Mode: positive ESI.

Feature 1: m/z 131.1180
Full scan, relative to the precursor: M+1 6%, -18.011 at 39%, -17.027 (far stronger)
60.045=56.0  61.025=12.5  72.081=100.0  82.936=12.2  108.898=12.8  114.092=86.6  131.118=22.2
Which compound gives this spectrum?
Ion C6H15N2O+, likely [M+H]+ of C6H14N2O; structure open. Likely class: Carboximidic acids and derivatives. Estimated probability 0.97. It comes off at 7.7 min. Energy setting: 35.
Structure candidates for C6H14N2O [M+H]+, most likely first: N-acetylputrescine, CC(=O)NCCCCN (0.48) | not listed (0.52)

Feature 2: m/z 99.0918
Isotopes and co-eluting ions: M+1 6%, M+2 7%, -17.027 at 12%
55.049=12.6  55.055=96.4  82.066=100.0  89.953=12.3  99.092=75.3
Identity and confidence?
Composition C5H11N2+; not identified further. Estimated probability 1.00. It comes off at 8.5 min. Energy setting: 35.
Structure candidates for C5H10N2 [M+H]+, most likely first: piperidin-2-imine, [H]N=C1CCCCN1 (0.16) | 3-methylbut-3-enimidamide, C=C(C)CC(=N)N (0.06) | 3-methylbut-2-enimidamide, CC(C)=CC(=N)N (0.03) | not listed (0.75)

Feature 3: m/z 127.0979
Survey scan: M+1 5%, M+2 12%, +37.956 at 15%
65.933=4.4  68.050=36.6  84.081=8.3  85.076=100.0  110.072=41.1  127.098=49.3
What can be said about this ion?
Ion C5H11N4+, likely [M+H]+ of C5H10N4; structure open. Likely class: Organonitrogen compounds. Estimated probability 0.87. It comes off at 8.6 min. Energy setting: 35.
Structure candidates for C5H10N4 [M+H]+, most likely first: 2-(3-cyanopropyl)guanidine, N#CCCCN=C(N)N (0.49) | 5,6-dihydro-1H-pyridazine-2-carboximidamide, N=C(N)N1C=CCCN1 (0.04) | not listed (0.47)

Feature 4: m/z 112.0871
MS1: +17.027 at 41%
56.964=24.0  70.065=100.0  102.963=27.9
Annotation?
Composition C5H10N3+; not identified further. Estimated probability 1.00. It comes off at 8.7 min. Energy setting: 35.

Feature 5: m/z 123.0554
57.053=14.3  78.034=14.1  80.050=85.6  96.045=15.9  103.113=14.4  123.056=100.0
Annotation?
Ion C6H7N2O+, likely [M+H]+ of C6H6N2O; structure open. Estimated probability 0.92. It comes off at 18.7 min. Energy setting: 35.
Structure candidates for C6H6N2O [M+H]+, most likely first: Nicotinamide, NC(=O)c1cccnc1 (0.49) | Isonicotinamide, NC(=O)c1ccncc1 (0.18) | not listed (0.33)

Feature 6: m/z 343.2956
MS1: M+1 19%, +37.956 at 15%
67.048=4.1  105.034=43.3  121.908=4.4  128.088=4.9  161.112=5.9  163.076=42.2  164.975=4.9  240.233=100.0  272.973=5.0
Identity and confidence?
Composition C19H39N2O3+; not identified further. Likely class: Carboxylic acids and derivatives. Estimated probability 1.00. It comes off at 19.7 min. Energy setting: 35.

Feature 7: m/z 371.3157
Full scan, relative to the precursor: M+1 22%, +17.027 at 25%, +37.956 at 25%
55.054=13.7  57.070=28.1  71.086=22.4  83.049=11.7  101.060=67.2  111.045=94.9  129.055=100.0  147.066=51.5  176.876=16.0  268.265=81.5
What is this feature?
[M+H]+ of Di(2-ethylhexyl) adipate (C22H42O4); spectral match. CCCCC(CC)COC(=O)CCCCC(=O)OCC(CC)CCCC. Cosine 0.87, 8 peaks. It comes off at 19.7 min. Energy setting: 35.

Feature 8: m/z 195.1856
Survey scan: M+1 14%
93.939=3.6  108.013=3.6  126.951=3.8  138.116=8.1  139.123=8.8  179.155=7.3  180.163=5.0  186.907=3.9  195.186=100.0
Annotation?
Composition C12H23N2+; not identified further. Estimated probability 0.99. It comes off at 20.0 min. Energy setting: 35.

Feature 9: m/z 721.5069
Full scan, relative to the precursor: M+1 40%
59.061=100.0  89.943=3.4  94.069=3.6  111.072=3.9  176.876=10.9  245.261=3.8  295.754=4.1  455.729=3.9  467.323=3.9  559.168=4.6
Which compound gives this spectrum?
Composition C44H70N2O4P+; not identified further. This ion alone may not settle the call. Estimated probability 0.92. It comes off at 20.0 min. Energy setting: 35.

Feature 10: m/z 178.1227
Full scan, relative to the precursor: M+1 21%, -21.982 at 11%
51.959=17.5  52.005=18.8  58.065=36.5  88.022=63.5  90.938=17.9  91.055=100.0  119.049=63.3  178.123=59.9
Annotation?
Composition C11H16NO+; not identified further. Estimated probability 1.00. It comes off at 21.6 min. Energy setting: 35.
Structure candidates for C11H16NO [M]+, most likely first: trimethyl(phenacyl)azanium, C[N+](C)(C)CC(=O)c1ccccc1 (0.52) | not listed (0.48)

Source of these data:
Source: Vibrio cholerae
Mass spectrometer: Thermo Fusion Orbitrap
Sample metadata: method: hilic pos; material: bacterial cells; strain: N16961 background; factor: mutanat; sample source: Bacterial origin
Study: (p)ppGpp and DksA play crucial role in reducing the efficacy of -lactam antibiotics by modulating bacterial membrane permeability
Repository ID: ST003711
